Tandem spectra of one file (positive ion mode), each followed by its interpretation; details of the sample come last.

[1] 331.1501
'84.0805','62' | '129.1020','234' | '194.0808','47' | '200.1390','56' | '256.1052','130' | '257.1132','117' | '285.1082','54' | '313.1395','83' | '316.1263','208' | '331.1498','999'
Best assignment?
C14H23N2O7+; most likely C14H22N2O7 as [M+H]+. No structure assigned. Retention 1.2 min.
Assigned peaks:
- m/z 84.0805 C5H10N+
- m/z 129.1020 C6H13N2O+
- m/z 194.0808 C10H12NO3+ loss of C4H11NO4
- m/z 256.1052 C11H16N2O5+•
- m/z 257.1132 C11H17N2O5+ loss of C3H6O2
- m/z 285.1082 C12H17N2O6+ loss of C2H6O
- m/z 313.1395 C14H21N2O6+ loss of H2O
- m/z 316.1263 C13H20N2O7+•
- m/z 331.1498 C14H23N2O7+ (precursor)

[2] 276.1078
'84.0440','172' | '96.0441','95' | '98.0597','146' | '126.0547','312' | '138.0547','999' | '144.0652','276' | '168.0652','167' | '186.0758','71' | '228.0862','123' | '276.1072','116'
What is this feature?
The ion is C11H18NO7+. Likely class: Organooxygen compounds. Retention 1.1 min.
Assigned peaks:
- m/z 84.0440 C4H6NO+ loss of C7H12O6
- m/z 96.0441 C5H6NO+ loss of C6H12O6
- m/z 98.0597 C5H8NO+ loss of C6H10O6
- m/z 126.0547 C6H8NO2+ loss of C5H10O5
- m/z 138.0547 C7H8NO2+ loss of C4H10O5
- m/z 144.0652 C6H10NO3+ loss of C5H8O4
- m/z 168.0652 C8H10NO3+ loss of C3H8O4
- m/z 186.0758 C8H12NO4+ loss of C3H6O3
- m/z 228.0862 C10H14NO5+ loss of CH4O2
- m/z 276.1072 C11H18NO7+ (precursor)

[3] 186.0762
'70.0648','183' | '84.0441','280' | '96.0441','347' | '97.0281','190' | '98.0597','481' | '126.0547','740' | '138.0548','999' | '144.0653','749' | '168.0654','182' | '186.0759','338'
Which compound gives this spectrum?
The ion is C8H12NO4+. Retention 1.1 min.
Assigned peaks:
- m/z 70.0648 C4H8N+ loss of C4H4O4
- m/z 84.0441 C4H6NO+ loss of C4H6O3
- m/z 96.0441 C5H6NO+ loss of C3H6O3
- m/z 97.0281 C5H5O2+ loss of C3H7NO2
- m/z 98.0597 C5H8NO+ loss of C3H4O3
- m/z 126.0547 C6H8NO2+ loss of C2H4O2
- m/z 138.0548 C7H8NO2+ loss of CH4O2
- m/z 144.0653 C6H10NO3+ loss of C2H2O
- m/z 168.0654 C8H10NO3+ loss of H2O
- m/z 186.0759 C8H12NO4+ (precursor)

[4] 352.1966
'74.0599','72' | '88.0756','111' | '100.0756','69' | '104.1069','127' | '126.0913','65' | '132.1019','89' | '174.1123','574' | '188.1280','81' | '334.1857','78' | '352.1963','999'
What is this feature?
The ion is C15H30NO8+. Likely class: Organooxygen compounds. Retention 1.1 min.
Assigned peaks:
- m/z 74.0599 C3H8NO+
- m/z 88.0756 C4H10NO+
- m/z 100.0756 C5H10NO+
- m/z 104.1069 C5H14NO+
- m/z 126.0913 C7H12NO+
- m/z 132.1019 C6H14NO2+
- m/z 174.1123 C8H16NO3+ loss of C7H14O5
- m/z 188.1280 C9H18NO3+ loss of C6H12O5
- m/z 334.1857 C15H28NO7+ loss of H2O
- m/z 352.1963 C15H30NO8+ (precursor)

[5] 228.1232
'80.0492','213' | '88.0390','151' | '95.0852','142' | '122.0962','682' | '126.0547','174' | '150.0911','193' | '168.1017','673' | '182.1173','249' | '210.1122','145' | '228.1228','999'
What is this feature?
The ion is C11H18NO4+. Likely class: Carboxylic acids and derivatives. Retention 1.1 min.
Assigned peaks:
- m/z 80.0492 C5H6N+ loss of C6H12O4
- m/z 88.0390 C3H6NO2+ loss of C8H12O2
- m/z 95.0852 C7H11+ loss of C4H7NO4
- m/z 122.0962 C8H12N+ loss of C3H6O4
- m/z 126.0547 C6H8NO2+ loss of C5H10O2
- m/z 150.0911 C9H12NO+ loss of C2H6O3
- m/z 168.1017 C9H14NO2+ loss of C2H4O2
- m/z 182.1173 C10H16NO2+ loss of CH2O2
- m/z 210.1122 C11H16NO3+ loss of H2O
- m/z 228.1228 C11H18NO4+ (precursor)

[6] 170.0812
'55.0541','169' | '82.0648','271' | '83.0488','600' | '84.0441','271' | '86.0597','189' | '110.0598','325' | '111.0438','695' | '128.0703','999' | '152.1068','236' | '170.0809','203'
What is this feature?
The ion is C8H12NO3+. Retention 1.2 min.
Assigned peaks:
- m/z 55.0541 C4H7+ loss of C4H5NO3
- m/z 82.0648 C5H8N+ loss of C3H4O3
- m/z 83.0488 C5H7O+ loss of C3H5NO2
- m/z 84.0441 C4H6NO+ loss of C4H6O2
- m/z 86.0597 C4H8NO+ loss of C4H4O2
- m/z 110.0598 C6H8NO+ loss of C2H4O2
- m/z 111.0438 C6H7O2+ loss of C2H5NO
- m/z 128.0703 C6H10NO2+ loss of C2H2O
- m/z 170.0809 C8H12NO3+ (precursor)

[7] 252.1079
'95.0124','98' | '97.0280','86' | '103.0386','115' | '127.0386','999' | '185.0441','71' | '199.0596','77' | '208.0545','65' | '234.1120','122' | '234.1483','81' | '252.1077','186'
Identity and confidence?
C9H18NO7+; most likely C9H14O7 as [M+NH4]+. No structure assigned. Retention 1.2 min.
Assigned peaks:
- m/z 95.0124 C5H3O2+ loss of C4H15NO5
- m/z 97.0280 C5H5O2+ loss of C4H13NO5
- m/z 103.0386 C4H7O3+ loss of C5H11NO4
- m/z 127.0386 C6H7O3+ loss of C3H11NO4
- m/z 185.0441 C8H9O5+ loss of CH9NO2
- m/z 199.0596 C9H11O5+ loss of 2 H2O + NH3
- m/z 252.1077 C9H18NO7+ (precursor)

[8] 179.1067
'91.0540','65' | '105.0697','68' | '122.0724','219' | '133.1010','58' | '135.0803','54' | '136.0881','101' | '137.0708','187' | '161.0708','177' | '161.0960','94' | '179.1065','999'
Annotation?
The ion is C11H15O2+. Retention 1.1 min.
Assigned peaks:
- m/z 91.0540 C7H7+ loss of C4H8O2
- m/z 105.0697 C8H9+ loss of C3H6O2
- m/z 122.0724 C8H10O+•
- m/z 133.1010 C10H13+ loss of CH2O2
- m/z 135.0803 C9H11O+ loss of C2H4O
- m/z 136.0881 C9H12O+•
- m/z 161.0960 C11H13O+ loss of H2O
- m/z 179.1065 C11H15O2+ (precursor)

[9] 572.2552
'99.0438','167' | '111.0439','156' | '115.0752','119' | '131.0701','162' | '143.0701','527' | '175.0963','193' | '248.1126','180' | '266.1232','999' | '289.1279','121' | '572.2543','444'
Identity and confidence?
Ion formula probably C23H42NO15+. Retention 1.1 min.
Assigned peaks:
- m/z 99.0438 C5H7O2+
- m/z 111.0439 C6H7O2+
- m/z 115.0752 C6H11O2+
- m/z 131.0701 C6H11O3+
- m/z 143.0701 C7H11O3+
- m/z 175.0963 C8H15O4+
- m/z 248.1126 C10H18NO6+
- m/z 266.1232 C10H20NO7+
- m/z 289.1279 C13H21O7+
- m/z 572.2543 C23H42NO15+ (precursor)

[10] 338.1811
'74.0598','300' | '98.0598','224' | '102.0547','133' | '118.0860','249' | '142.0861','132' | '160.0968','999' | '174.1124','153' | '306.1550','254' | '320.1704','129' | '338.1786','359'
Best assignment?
The ion is C14H28NO8+. Likely class: Organooxygen compounds. Retention 1.2 min.
Assigned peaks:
- m/z 74.0598 C3H8NO+
- m/z 98.0598 C5H8NO+
- m/z 102.0547 C4H8NO2+
- m/z 118.0860 C5H12NO2+
- m/z 142.0861 C7H12NO2+ loss of C7H16O6
- m/z 160.0968 C7H14NO3+ loss of C7H14O5
- m/z 174.1124 C8H16NO3+ loss of C6H12O5
- m/z 306.1550 C13H24NO7+ loss of CH4O
- m/z 320.1704 C14H26NO7+ loss of H2O
- m/z 338.1786 C14H28NO8+ (precursor)

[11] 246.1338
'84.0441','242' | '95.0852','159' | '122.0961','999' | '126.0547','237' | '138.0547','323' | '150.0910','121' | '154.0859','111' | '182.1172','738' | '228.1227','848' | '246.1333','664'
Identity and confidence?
C11H20NO5+; most likely C11H19NO5 as [M+H]+. No structure assigned. Retention 1.2 min.
Assigned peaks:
- m/z 84.0441 C4H6NO+ loss of C7H14O4
- m/z 95.0852 C7H11+ loss of C4H9NO5
- m/z 122.0961 C8H12N+ loss of C3H8O5
- m/z 126.0547 C6H8NO2+ loss of C5H12O3
- m/z 150.0910 C9H12NO+ loss of C2H8O4
- m/z 154.0859 C8H12NO2+ loss of C3H8O3
- m/z 182.1172 C10H16NO2+ loss of CH2O2 + H2O
- m/z 228.1227 C11H18NO4+ loss of H2O
- m/z 246.1333 C11H20NO5+ (precursor)

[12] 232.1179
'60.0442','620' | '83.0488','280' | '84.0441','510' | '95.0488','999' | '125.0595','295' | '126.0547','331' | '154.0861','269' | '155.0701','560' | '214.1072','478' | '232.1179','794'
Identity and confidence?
The ion is C10H18NO5+. Retention 1.1 min.
Assigned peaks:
- m/z 60.0442 C2H6NO+ loss of C8H12O4
- m/z 83.0488 C5H7O+ loss of C5H11NO4
- m/z 84.0441 C4H6NO+ loss of C6H12O4
- m/z 95.0488 C6H7O+ loss of C4H11NO4
- m/z 125.0595 C7H9O2+ loss of C3H9NO3
- m/z 126.0547 C6H8NO2+ loss of C4H10O3
- m/z 154.0861 C8H12NO2+ loss of C2H6O3
- m/z 155.0701 C8H11O3+ loss of C2H7NO2
- m/z 214.1072 C10H16NO4+ loss of H2O
- m/z 232.1179 C10H18NO5+ (precursor)

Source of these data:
Acquired on: Orbitrap Fusion Lumos
Study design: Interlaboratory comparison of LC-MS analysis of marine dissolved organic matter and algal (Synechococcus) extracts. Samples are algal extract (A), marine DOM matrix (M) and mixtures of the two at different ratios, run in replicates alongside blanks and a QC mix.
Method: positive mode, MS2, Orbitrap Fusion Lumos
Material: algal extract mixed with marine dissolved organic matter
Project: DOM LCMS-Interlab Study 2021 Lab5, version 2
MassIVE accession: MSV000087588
